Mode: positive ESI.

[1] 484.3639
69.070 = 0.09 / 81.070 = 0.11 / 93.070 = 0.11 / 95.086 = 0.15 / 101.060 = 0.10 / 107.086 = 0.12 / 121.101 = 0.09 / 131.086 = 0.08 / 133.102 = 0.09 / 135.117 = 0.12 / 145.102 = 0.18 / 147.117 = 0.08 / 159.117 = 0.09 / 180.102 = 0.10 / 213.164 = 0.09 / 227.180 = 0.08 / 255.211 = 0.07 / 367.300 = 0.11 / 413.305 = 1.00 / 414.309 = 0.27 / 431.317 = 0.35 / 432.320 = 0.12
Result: Level 3: related to the [M+NH4]+ ion of trihydroxycholestanoic acid, CC(CCCC(C)C1CCC2C3C(O)CC4CC(O)CCC4(C)C3CC(O)C12C)C(=O)O, with +O (+15.9949 Da). (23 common, 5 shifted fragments) That gives C27H46O6 ([M+NH4]+). The formula is firmer than the structure. It comes off at 271 s.
Fragment ions: 81.070: C6H9+ | 93.070: C7H9+ | 95.086: C7H11+ | 107.086: C8H11+ | 121.101: C9H13+ | 131.086: C10H11+ | 133.102: C10H13+ | 135.117: C10H15+ | 145.102: C11H13+ | 147.117: C11H15+ | 159.117: C12H15+ | 213.164: C16H21+ | 227.180: C17H23+ | 255.211: C19H27+ | 413.305: C27H41O3+ (H9NO3 lost) | 431.317: C27H43O4+ (2 H2O + NH3 lost)

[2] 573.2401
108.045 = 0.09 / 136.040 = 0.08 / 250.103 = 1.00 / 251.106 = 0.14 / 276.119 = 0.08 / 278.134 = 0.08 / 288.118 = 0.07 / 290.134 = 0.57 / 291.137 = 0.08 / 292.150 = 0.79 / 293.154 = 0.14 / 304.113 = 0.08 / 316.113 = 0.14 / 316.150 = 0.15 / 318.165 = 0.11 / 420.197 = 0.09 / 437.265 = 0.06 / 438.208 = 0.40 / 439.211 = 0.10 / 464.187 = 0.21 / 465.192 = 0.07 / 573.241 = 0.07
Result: Likely formula C33H33FN2O6 ([M+H]+, ion C33H34FN2O6+). It comes off at 277 s.
Fragment ions: 108.045: C6H6NO+ | 136.040: C7H6NO2+ | 250.103: C17H13FN+ | 276.119: C19H15FN+ | 278.134: C19H17FN+ | 288.118: C20H15FN+ | 290.134: C20H17FN+ | 292.150: C20H19FN+ | 316.150: C22H19FN+ | 318.165: C22H21FN+ | 437.265: C32H34F+ | 573.241: precursor

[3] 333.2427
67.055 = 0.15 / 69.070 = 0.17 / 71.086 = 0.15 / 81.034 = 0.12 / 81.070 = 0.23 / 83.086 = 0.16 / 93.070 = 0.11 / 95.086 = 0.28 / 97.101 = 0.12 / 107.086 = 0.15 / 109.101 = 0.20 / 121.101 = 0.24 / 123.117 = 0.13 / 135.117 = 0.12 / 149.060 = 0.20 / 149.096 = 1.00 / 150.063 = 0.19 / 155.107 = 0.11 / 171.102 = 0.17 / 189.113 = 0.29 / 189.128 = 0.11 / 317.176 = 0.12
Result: Composition C21H33O3+; not identified further. It comes off at 279 s.
Fragment ions: 67.055: C5H7+ | 69.070: C5H9+ | 71.086: C5H11+ | 81.034: C5H5O+ | 81.070: C6H9+ | 83.086: C6H11+ | 93.070: C7H9+ | 95.086: C7H11+ | 97.101: C7H13+ | 107.086: C8H11+ | 109.101: C8H13+ | 121.101: C9H13+ | 123.117: C9H15+ | 135.117: C10H15+ | 149.060: C9H9O2+ | 149.096: C10H13O+ | 155.107: C9H15O2+ | 171.102: C9H15O3+ | 189.128: C13H17O+

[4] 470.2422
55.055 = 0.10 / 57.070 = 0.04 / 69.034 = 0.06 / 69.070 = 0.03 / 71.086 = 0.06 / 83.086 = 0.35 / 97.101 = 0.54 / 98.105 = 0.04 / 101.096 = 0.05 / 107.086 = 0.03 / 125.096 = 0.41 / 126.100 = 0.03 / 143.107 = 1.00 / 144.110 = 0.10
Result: Likely formula C20H36O9S ([M+NH4]+, ion C20H40NO9S+). Class: Fatty Acyls. It comes off at 283 s.
Fragment ions: 55.055: C4H7+ | 57.070: C4H9+ | 69.034: C4H5O+ | 71.086: C5H11+ | 83.086: C6H11+ | 97.101: C7H13+ | 101.096: C6H13O+ | 125.096: C8H13O+ | 143.107: C8H15O2+

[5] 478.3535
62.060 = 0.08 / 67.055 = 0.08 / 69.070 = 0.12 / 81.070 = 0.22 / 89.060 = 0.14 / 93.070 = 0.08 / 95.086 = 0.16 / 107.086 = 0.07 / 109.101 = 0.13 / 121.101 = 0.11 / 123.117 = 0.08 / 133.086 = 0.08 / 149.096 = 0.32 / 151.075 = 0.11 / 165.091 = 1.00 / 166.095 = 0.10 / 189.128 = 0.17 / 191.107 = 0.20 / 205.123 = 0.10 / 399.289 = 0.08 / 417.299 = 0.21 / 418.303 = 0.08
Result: Composition C28H48NO5+; not identified further. It comes off at 283 s.
Fragment ions: 62.060: C2H8NO+ | 67.055: C5H7+ | 69.070: C5H9+ | 81.070: C6H9+ | 93.070: C7H9+ | 95.086: C7H11+ | 107.086: C8H11+ | 109.101: C8H13+ | 121.101: C9H13+ | 123.117: C9H15+ | 149.096: C10H13O+ | 151.075: C9H11O2+ | 165.091: C10H13O2+ | 189.128: C13H17O+ | 191.107: C12H15O2+ | 205.123: C13H17O2+

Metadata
Source: Homo sapiens
Acquired on: Q Exactive
Study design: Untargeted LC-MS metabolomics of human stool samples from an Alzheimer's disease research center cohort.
Material: stool
Data set: U19 Stanford ADRC Samples
MassIVE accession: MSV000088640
